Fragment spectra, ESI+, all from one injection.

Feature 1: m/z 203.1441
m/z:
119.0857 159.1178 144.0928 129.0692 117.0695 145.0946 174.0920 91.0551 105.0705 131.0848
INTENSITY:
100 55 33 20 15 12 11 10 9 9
Ion formula C14H19O+; adduct and structure open. RT = 249 s

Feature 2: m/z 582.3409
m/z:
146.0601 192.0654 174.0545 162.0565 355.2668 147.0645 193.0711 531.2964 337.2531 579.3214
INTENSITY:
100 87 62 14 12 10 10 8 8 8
Unknown. RT = 388 s

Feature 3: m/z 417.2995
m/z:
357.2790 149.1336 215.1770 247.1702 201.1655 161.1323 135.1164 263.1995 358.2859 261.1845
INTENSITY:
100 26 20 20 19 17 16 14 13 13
Ion formula C26H41O4+; adduct and structure open. RT = 442 s.
Possible structures (probability): CC(=O)OC1CCC2(C)C(=CCC3C2CCC2(C)C(C(C)CCC(=O)O)CCC32)C1 as [M+H]+, p=10% | CC(=O)OC1CCC2(C)C(CCC3C2CC(O)C2(C)C(C(C)CCC(=O)O)CCC32)C1 as [M+H-H2O]+, p=10% | none of these, p=80%

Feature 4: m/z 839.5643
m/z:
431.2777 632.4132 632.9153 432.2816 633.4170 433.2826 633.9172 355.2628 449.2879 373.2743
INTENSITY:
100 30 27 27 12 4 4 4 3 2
Ion formula C48H80NaO10+; adduct and structure open. RT = 337 s

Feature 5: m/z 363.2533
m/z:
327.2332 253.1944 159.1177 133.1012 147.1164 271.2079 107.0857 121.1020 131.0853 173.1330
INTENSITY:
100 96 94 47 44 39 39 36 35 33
Ion C22H35O4+, likely [M+H]+ of C22H34O4; structure open. RT = 309 s.
Possible structures (probability): Dinorhyocholic acid, CC(C(=O)O)C1CCC2C3C(O)C(O)C4CC(O)CCC4(C)C3CCC12C as [M+H-H2O]+, p=12% | CC1C(=O)OC2CC3C4CCC5CC(O)C(O)CC5(C)C4CCC3(C)C21 as [M+H]+, p=9% | CC(C(=O)O)C1CCC2C3CCC4CC(O)CCC4(C)C3C(=O)CC12C as [M+H]+, p=8% | Dinoravicholic acid, CC(C(=O)O)C1C(O)CC2C3C(O)CC4CC(O)CCC4(C)C3CCC21C as [M+H-H2O]+, p=7% | none of these, p=64%

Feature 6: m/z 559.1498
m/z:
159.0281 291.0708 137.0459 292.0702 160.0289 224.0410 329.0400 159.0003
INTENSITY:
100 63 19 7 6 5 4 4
Ion formula C20H24N8NaO10+; adduct and structure open. RT = 65 s

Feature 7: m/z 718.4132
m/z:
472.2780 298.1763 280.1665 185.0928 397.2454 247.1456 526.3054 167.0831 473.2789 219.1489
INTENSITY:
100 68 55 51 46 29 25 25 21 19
Ion C35H56N7O9+, likely [M+H]+ of C35H55N7O9; structure open. RT = 267 s.
Possible structures for C35H55N7O9 [M+H]+ (probability): CC(C)CC(NC(=O)C(CO)NC(=O)C1CCCN1C(=O)C(Cc1ccccc1)NC(=O)C(N)C(C)C)C(=O)NC(C(=O)NCC(=O)O)C(C)C (in silico), p=14% | none of these, p=86%

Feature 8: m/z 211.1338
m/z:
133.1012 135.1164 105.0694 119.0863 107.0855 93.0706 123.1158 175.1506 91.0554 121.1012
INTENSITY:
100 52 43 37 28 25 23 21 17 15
Ion formula C12H19O3+; adduct and structure open. RT = 241 s.
Possible structures for C12H18O3 [M+H]+ (probability): Jasmonic acid, CCC=CCC1C(=O)CCC1CC(=O)O, p=18% | none of these, p=82%

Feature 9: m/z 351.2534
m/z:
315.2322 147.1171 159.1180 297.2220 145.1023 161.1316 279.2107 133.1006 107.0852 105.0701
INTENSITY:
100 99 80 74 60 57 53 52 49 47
Level 3: related to the [M+H]+ ion of cholic acid, CC(CCC(=O)O)C1CCC2C3C(O)CC4CC(O)CCC4(C)C3CC(O)C12C, with -C3H6O (-58.0419 Da). That gives C21H34O4 ([M+H]+). Treat the relationship as a lead only. RT = 298 s

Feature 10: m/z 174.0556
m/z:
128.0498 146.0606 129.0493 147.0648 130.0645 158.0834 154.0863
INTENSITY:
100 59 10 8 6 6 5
Ion formula C10H8NO2+; adduct and structure open. RT = 208 s.
Possible structures for C10H9NO3 [M+H-H2O]+ (probability): (2-oxo-2,3-dihydro-1H-indol-3-yl)acetic acid, O=C(O)CC1C(O)=Nc2ccccc21, p=30% | none of these, p=70%

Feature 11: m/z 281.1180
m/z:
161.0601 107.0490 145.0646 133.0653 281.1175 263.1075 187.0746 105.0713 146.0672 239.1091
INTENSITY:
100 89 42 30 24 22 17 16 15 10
Ion formula C18H17O3+; adduct and structure open. RT = 260 s.
Possible structures for C18H16O3 [M+H]+ (probability): CC1c2cc(C=CC=O)ccc2OC1c1ccc(O)cc1, p=39% | Oc1ccc(C2Oc3ccc(O)cc3C3=CCCC32)cc1, p=5% | none of these, p=56%

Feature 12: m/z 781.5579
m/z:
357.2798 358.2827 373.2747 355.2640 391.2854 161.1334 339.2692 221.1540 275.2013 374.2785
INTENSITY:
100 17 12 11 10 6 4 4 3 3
Ion formula C48H77O8+; adduct and structure open. RT = 368 s.
Possible structures (probability): 7alpha-hydroxy-3-oxo-5beta-cholan-24-oate, CC(CCC(=O)O)C1CCC2C3C(O)CC4CC(=O)CCC4(C)C3CCC12C as [2M+H]+, p=10% | CC(CCC(=O)O)C1CCC2C3C(O)CC4CC(OC(=O)CCC(C)C5CCC6C7C(O)CC8CC(O)CCC8(C)C7CC(=O)C56C)CCC4(C)C3CCC12C as [M+H]+, p=5% | 12alpha-hydroxy-3-oxo-5beta-cholan-24-oate, CC(CCC(=O)O)C1CCC2C3CCC4CC(=O)CCC4(C)C3CC(O)C12C as [2M+H]+, p=4% | none of these, p=81%

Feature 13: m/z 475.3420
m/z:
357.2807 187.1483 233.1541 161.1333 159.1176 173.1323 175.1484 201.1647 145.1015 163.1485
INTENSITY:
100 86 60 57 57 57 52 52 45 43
Ion C29H47O5+, likely [M+H]+ of C29H46O5; structure open. RT = 351 s

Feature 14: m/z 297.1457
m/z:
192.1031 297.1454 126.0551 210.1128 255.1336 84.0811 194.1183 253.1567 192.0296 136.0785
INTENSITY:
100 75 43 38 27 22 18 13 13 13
Ion C14H21N2O5+, likely [M+H]+ of C14H20N2O5; structure open. Class: Carboxylic acids and derivatives. RT = 197 s.
Possible structures for C14H20N2O5 [M+H]+ (probability): CC(=O)NC(CCCCn1cc(O)c(=O)cc1C)C(=O)O (in silico), p=7% | CC(=O)NC(CCCCn1ccc(=O)c(O)c1C)C(=O)O (in silico), p=5% | CC(=O)NC(CCCCNCC(=O)c1ccco1)C(=O)O (in silico), p=4% | none of these, p=84%

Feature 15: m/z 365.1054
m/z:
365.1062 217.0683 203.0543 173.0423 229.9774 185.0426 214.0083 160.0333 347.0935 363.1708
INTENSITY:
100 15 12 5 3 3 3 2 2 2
Ion C12H22NaO11+, likely [M+Na]+ of C12H22O11; structure open. RT = 21 s

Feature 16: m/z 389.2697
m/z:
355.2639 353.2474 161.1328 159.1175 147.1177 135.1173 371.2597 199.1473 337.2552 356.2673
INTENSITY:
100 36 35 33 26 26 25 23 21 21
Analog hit: 1,3,12-Trihydroxycholan-24-oic acid | CC(CCC(=O)O)C1CCC2C3CCC4CC(O)CC(O)C4(C)C3CC(O)C12C | [M+H-2H2O]+ | delta +15.9949 | +O. Ion formula C24H37O4+. Reads as an extra oxygen (hydroxylated or oxidized form). The scaffold is a hypothesis. RT = 319 s

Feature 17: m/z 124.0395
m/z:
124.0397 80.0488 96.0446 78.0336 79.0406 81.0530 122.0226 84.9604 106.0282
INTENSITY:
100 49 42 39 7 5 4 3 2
Putatively nicotinic acid (C6H5NO2, [M+H]+): OC(=O)c1cccnc1 Could also be Isonicotinic acid (O=C(O)c1ccncc1). RT = 24 s

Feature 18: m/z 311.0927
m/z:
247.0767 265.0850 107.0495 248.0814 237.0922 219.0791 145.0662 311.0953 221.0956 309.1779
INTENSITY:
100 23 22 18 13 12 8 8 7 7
Ion C18H15O5+, likely [M+H]+ of C18H14O5; structure open. RT = 256 s

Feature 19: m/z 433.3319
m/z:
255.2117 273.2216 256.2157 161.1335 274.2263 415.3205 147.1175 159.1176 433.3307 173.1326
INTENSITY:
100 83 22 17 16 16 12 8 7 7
Ion formula C27H45O4+; adduct and structure open. RT = 456 s

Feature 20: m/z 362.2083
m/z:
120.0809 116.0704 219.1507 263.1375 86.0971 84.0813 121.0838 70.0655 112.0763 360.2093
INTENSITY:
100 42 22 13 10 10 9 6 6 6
Ion C19H28N3O4+, likely [M+H]+ of C19H27N3O4; structure open. RT = 229 s.
Possible structures for C19H27N3O4 [M+H]+ (probability): Phe-Val-Pro, CC(C)C(NC(=O)C(N)Cc1ccccc1)C(=O)N1CCCC1C(=O)O, p=9% | Val-Phe-Pro, CC(C)C(N)C(=O)NC(Cc1ccccc1)C(=O)N1CCCC1C(=O)O, p=7% | none of these, p=84%

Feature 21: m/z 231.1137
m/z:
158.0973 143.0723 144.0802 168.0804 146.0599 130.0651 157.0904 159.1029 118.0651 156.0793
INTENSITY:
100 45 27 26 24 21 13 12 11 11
Putatively Tetrahydroharman-3-carboxylic acid (C13H14N2O2, [M+H]+): CC1NC(C(=O)O)Cc2c1[nH]c1ccccc21 Regioisomers cannot be ruled out by MS2. RT = 214 s

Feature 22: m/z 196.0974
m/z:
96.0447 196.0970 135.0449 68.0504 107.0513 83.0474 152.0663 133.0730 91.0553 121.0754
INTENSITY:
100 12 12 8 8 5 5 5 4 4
Ion formula C10H14NO3+; adduct and structure open. RT = 48 s.
Possible structures for C10H13NO3 [M+H]+ (probability): 1-[5-(hydroxymethyl)oxolan-2-yl]pyridin-4-one, O=c1ccn(C2CCC(CO)O2)cc1, p=9% | 1-[5-(hydroxymethyl)oxolan-2-yl]pyridin-2-one, O=c1ccccn1C1CCC(CO)O1, p=4% | none of these, p=87%

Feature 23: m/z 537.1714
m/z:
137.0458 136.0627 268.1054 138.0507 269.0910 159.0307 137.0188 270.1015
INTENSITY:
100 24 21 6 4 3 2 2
Ion formula C20H25N8O10+; adduct and structure open. Class: Purine nucleosides. RT = 62 s.
Possible structures for C10H12N4O5 [2M+H]+ (probability): Inosine, O=c1nc[nH]c2c1ncn2C1OC(CO)C(O)C1O, p=30% | none of these, p=70%

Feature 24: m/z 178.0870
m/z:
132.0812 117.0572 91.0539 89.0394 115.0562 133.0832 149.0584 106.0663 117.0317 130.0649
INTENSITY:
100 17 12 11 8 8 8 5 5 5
Ion C10H12NO2+, likely [M+H]+ of C10H11NO2; structure open. RT = 246 s.
Possible structures for C10H11NO2 [M+H]+ (probability): 1,2,3,4-tetrahydroquinoline-2-carboxylic acid, O=C(O)C1CCc2ccccc2N1, p=44% | 1,2,3,4-tetrahydroquinolin-2-yl formate, O=COC1CCc2ccccc2N1, p=4% | none of these, p=52%

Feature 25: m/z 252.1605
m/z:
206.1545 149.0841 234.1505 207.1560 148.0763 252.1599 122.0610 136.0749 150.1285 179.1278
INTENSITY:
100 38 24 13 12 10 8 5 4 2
Ion C14H22NO3+, likely [M+H]+ of C14H21NO3; structure open. RT = 251 s

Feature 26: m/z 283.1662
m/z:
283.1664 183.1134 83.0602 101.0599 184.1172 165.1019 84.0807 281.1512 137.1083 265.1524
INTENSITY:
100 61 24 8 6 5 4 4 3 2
Formula C14H22N2O4 ([M+H]+), rings plus double bonds: 5. No structure assigned. RT = 205 s

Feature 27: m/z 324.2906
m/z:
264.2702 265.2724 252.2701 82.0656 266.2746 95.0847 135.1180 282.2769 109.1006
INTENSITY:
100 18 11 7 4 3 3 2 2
Ion formula C20H38NO2+; adduct and structure open. Class: Sphingolipids. RT = 454 s

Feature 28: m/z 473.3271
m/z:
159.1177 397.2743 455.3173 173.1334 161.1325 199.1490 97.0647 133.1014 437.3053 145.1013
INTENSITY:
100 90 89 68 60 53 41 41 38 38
Ion formula C29H45O5+; adduct and structure open. RT = 341 s

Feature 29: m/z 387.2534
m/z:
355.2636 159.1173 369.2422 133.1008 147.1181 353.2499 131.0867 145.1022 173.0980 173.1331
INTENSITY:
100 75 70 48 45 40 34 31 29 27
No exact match. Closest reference: Muricholic acid, CC(CCC(=O)O)C1CCC2C3C(O)C(O)C4CC(O)CCC4(C)C3CCC12C ([M+H-2H2O]+ 373.2737), shifted by +13.9793 (+O -H2). That gives C24H35O4+. The formula is firmer than the structure. RT = 341 s

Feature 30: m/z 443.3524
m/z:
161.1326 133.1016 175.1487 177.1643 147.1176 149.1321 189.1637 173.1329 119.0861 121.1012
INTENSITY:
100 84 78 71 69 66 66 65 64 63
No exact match. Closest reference: Soyaspongenol C, CC1(C)C=CC2(C)CCC3(C)C(=CCC4C5(C)CCC(O)C(C)(CO)C5CCC43C)C2C1 ([M+H]+ 441.3727), shifted by +1.9793 (+O -CH2). Ion C29H47O3+, neutral C29H46O3. The scaffold is a hypothesis. RT = 428 s

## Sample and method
Organism or sample type: Rattus norvegicus
MS platform: impact
Study design: Untargeted LC-MS/MS metabolomics of rat cecal contents arranged in a 96-deep-well plate, with blank wells interleaved between samples.
Preparation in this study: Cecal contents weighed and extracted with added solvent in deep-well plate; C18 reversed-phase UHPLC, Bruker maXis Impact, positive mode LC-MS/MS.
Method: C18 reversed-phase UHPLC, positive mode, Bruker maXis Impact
Material: cecal content
Keywords: GNPS, Metabolomics
